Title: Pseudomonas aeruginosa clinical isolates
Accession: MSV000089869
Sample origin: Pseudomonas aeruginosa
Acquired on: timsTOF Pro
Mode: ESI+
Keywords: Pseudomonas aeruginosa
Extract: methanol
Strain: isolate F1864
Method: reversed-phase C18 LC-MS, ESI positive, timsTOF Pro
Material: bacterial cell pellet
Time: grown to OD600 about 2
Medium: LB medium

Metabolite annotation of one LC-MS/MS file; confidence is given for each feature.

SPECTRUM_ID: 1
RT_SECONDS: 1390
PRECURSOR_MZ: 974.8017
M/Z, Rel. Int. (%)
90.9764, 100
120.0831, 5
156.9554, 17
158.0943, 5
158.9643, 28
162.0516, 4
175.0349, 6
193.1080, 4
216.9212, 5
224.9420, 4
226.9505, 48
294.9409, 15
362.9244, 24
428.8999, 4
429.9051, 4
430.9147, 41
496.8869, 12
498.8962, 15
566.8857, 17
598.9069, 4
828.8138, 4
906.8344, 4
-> Not annotated.

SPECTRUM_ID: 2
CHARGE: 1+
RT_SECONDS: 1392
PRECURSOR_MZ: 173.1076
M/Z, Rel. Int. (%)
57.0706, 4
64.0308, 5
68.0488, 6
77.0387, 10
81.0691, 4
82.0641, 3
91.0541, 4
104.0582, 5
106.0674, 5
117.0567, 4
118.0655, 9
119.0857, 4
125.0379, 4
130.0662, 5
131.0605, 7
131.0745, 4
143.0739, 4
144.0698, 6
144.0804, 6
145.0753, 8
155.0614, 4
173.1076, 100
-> The ion is C11H13N2+. Class: Diazanaphthalenes. (p = 0.98).
Peak formulas, by exact mass: 173.1076: precursor | 145.0753: C9H9N2+ (loss of C2H4) | 144.0804: C10H10N+ (loss of CH3N) | 143.0739: C10H9N+• | 131.0605: C8H7N2+ (loss of C3H6) | 130.0662: C9H8N+ (loss of C2H5N) | 119.0857: C9H11+ (loss of C2H2N2) | 118.0655: C8H8N+ (loss of C3H5N) | 117.0567: C8H7N+• | 91.0541: C7H7+ (loss of C4H6N2) | 81.0691: C6H9+ (loss of C5H4N2) | 77.0387: C6H5+ (loss of C5H8N2) | 68.0488: C4H6N+ | 64.0308: C5H4+• | 57.0706: C4H9+

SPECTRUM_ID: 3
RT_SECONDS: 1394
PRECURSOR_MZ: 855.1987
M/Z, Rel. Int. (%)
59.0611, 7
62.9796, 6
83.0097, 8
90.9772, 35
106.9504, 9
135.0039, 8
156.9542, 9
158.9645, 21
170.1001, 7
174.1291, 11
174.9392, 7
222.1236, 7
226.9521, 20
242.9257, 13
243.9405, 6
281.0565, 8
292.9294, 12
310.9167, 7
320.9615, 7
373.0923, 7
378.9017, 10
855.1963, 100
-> No confident match or formula.

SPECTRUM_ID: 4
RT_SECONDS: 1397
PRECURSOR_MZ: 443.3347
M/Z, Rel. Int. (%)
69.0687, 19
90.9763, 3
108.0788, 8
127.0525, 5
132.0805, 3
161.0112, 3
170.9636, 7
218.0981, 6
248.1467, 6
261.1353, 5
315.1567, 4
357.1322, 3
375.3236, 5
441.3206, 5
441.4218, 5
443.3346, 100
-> Unknown.

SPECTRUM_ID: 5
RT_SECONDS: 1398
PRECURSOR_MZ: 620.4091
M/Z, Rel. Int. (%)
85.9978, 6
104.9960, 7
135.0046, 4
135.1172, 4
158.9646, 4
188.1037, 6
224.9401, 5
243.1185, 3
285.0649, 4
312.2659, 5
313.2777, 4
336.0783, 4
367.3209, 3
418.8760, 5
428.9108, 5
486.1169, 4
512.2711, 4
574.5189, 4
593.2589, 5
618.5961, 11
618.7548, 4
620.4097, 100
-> Unknown.

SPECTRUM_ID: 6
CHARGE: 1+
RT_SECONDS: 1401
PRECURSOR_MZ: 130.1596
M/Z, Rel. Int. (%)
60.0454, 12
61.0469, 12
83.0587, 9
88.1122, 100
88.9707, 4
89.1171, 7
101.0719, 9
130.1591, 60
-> The ion is C8H20N+. Class: Organonitrogen compounds. (p = 0.99).
Peak formulas, by exact mass: 130.1591: precursor | 88.1122: C5H14N+ (loss of C3H6)

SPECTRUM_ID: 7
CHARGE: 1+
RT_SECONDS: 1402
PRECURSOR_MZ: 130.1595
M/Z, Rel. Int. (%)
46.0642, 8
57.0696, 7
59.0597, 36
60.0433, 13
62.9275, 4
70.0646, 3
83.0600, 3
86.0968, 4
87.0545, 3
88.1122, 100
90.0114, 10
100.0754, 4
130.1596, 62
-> The ion is C8H20N+. Class: Organonitrogen compounds. (p = 0.99).
Peak formulas, by exact mass: 130.1596: precursor | 88.1122: C5H14N+ (loss of C3H6) | 86.0968: C5H12N+ (loss of C3H8) | 57.0696: C4H9+ (loss of C4H11N)

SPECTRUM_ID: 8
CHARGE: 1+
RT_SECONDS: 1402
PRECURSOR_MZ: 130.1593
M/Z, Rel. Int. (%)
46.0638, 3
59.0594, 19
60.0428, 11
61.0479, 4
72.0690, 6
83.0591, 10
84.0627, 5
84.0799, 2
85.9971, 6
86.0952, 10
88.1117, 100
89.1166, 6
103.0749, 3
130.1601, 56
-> The ion is C8H20N+. Class: Organonitrogen compounds. (p = 0.99).
Peak formulas, by exact mass: 130.1601: precursor | 88.1117: C5H14N+ (loss of C3H6)

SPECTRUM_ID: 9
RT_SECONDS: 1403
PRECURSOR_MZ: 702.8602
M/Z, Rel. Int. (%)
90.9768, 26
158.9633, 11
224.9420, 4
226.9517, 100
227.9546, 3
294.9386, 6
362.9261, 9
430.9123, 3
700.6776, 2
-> No annotation.

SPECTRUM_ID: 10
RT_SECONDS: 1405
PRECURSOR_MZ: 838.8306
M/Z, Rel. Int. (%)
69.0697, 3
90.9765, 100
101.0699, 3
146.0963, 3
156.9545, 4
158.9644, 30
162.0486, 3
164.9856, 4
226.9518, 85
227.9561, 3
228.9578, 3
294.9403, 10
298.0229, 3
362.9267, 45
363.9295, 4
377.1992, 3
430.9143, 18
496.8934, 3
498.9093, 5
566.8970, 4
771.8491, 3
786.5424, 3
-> Unassigned.

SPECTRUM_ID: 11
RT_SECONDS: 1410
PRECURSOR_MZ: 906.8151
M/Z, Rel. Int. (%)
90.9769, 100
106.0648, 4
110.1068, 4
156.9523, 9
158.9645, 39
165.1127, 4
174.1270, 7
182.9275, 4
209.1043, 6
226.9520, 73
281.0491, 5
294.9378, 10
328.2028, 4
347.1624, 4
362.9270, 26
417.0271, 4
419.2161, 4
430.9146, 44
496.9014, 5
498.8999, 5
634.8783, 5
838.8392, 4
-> Not annotated.

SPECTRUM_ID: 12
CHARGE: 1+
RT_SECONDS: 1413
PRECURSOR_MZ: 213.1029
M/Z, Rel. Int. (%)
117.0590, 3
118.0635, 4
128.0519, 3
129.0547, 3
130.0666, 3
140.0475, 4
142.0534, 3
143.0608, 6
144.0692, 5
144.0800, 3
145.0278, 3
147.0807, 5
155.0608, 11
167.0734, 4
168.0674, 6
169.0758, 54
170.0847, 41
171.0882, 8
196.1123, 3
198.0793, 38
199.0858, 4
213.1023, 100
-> Formula C13H12N2O, ion [M+H]+. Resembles Harmine (COc1ccc2c(c1)[nH]c1c(C)nccc12) but not peak for peak; possibly an isomer. Belongs to Alkaloids and derivatives > Harmala alkaloids.
Peak formulas, by exact mass: 213.1023: precursor | 198.0793: C12H10N2O+• | 170.0847: C11H10N2+• | 169.0758: C11H9N2+ (loss of C2H4O) | 155.0608: C10H7N2+ (loss of C3H6O)

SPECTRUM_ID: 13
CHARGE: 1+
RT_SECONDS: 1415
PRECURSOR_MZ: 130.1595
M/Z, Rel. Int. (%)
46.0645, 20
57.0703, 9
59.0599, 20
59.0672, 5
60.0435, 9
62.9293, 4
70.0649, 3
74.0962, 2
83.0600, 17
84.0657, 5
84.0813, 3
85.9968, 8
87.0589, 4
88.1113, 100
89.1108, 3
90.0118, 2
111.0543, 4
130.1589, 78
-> The ion is C8H20N+. Class: Organonitrogen compounds. (p = 0.99).
Peak formulas, by exact mass: 130.1589: precursor | 88.1113: C5H14N+ (loss of C3H6) | 57.0703: C4H9+ (loss of C4H11N) | 46.0645: C2H8N+ (loss of C6H12)

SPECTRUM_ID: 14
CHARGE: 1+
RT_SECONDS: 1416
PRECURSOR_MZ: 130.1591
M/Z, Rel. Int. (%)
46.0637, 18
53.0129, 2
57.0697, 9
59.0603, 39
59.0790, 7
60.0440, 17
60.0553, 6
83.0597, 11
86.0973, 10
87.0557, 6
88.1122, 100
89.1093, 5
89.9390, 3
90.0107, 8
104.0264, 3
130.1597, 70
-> The ion is C8H20N+. Class: Organonitrogen compounds. (p = 0.99).
Peak formulas, by exact mass: 130.1597: precursor | 88.1122: C5H14N+ (loss of C3H6) | 86.0973: C5H12N+ (loss of C3H8) | 57.0697: C4H9+ (loss of C4H11N)

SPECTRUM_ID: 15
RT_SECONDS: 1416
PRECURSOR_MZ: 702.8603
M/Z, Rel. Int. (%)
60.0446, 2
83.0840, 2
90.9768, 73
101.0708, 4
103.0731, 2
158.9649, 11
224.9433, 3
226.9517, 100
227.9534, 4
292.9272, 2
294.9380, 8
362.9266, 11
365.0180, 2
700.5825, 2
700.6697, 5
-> No confident match or formula.

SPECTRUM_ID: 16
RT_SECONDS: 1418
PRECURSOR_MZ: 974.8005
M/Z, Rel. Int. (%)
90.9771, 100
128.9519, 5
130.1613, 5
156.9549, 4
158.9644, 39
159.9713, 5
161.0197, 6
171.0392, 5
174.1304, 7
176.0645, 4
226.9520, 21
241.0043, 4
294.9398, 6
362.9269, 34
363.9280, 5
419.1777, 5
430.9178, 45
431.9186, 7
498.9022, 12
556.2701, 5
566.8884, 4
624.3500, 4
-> Unassigned.

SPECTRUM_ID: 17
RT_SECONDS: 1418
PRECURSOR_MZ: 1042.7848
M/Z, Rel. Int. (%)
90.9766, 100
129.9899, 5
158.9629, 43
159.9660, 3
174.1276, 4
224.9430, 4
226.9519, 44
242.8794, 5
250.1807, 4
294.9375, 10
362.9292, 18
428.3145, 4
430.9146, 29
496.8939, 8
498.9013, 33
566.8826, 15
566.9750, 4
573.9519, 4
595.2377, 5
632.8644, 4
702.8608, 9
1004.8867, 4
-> Unassigned.

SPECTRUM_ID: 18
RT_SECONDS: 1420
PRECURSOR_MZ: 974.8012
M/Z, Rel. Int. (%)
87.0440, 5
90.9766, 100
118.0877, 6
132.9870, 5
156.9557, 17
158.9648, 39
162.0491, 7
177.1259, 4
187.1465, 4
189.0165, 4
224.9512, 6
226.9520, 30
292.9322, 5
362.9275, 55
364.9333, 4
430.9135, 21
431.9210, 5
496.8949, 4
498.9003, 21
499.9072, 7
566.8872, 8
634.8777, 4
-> Unassigned.

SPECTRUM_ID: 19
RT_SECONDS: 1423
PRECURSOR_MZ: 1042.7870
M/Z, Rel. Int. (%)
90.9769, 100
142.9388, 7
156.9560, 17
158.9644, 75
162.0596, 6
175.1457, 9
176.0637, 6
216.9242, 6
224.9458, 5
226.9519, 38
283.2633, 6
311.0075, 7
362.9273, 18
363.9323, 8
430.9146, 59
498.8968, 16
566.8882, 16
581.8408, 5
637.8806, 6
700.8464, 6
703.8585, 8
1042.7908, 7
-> Not annotated.

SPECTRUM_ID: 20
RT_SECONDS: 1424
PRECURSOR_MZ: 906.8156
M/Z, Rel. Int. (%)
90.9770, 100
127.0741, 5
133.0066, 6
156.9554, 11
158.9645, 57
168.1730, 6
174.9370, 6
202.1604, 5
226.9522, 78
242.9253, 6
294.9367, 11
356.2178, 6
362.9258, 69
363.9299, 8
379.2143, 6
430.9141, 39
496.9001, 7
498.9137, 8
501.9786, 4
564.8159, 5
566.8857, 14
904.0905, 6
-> Not annotated.

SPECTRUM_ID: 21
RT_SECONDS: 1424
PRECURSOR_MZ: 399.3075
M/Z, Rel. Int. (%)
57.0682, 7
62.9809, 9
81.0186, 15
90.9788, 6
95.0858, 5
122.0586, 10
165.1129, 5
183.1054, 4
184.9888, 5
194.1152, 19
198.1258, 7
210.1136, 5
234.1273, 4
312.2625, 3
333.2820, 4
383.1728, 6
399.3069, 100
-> No confident match or formula.

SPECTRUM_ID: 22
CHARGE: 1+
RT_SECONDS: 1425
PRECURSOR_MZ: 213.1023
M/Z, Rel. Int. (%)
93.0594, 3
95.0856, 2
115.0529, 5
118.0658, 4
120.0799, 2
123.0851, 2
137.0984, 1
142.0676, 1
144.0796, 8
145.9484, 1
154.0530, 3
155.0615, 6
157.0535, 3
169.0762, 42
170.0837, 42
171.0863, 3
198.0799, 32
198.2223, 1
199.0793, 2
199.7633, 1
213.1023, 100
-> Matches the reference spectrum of Harmine. Formula C13H12N2O, ion [M+H]+, structure COc1ccc2c(c1)[nH]c1c(C)nccc12. Class: Alkaloids and derivatives / Harmala alkaloids.
Peak formulas, by exact mass: 213.1023: precursor | 198.0799: C12H10N2O+• | 170.0837: C11H10N2+• | 169.0762: C11H9N2+ (loss of C2H4O) | 155.0615: C10H7N2+ (loss of C3H6O) | 118.0658: C8H8N+ (loss of C5H5NO)

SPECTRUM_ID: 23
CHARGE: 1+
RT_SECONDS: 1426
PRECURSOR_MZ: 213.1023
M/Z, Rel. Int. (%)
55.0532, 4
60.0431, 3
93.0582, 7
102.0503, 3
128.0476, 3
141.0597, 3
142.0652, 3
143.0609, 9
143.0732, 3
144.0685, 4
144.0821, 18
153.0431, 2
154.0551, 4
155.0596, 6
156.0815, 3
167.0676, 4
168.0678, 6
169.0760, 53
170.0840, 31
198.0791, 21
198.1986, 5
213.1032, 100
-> C13H12N2O, [M+H]+: Harmine or an isomer (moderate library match). COc1ccc2c(c1)[nH]c1c(C)nccc12. Compound class: Harmala alkaloids.
Peak formulas, by exact mass: 213.1032: precursor | 198.0791: C12H10N2O+• | 170.0840: C11H10N2+• | 169.0760: C11H9N2+ (loss of C2H4O) | 168.0678: C11H8N2+• | 155.0596: C10H7N2+ (loss of C3H6O) | 143.0609: C9H7N2+ (loss of C4H6O) | 142.0652: C10H8N+ (loss of C3H5NO)

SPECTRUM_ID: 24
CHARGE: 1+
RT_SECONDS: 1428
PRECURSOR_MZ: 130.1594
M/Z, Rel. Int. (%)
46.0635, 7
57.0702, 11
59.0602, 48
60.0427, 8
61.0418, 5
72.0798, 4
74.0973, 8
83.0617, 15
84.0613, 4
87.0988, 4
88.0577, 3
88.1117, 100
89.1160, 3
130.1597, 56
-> The ion is C8H20N+. Class: Organonitrogen compounds. (p = 0.99).
Peak formulas, by exact mass: 130.1597: precursor | 88.1117: C5H14N+ (loss of C3H6) | 74.0973: C4H12N+ (loss of C4H8) | 57.0702: C4H9+ (loss of C4H11N)

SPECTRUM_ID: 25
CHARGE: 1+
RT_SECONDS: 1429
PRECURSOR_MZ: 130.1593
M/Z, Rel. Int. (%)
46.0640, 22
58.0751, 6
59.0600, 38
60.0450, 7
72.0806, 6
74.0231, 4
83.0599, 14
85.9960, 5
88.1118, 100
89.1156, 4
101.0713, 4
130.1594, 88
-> The ion is C8H20N+. Class: Organonitrogen compounds. (p = 0.99).
Peak formulas, by exact mass: 130.1594: precursor | 88.1118: C5H14N+ (loss of C3H6) | 72.0806: C4H10N+ (loss of C4H10)
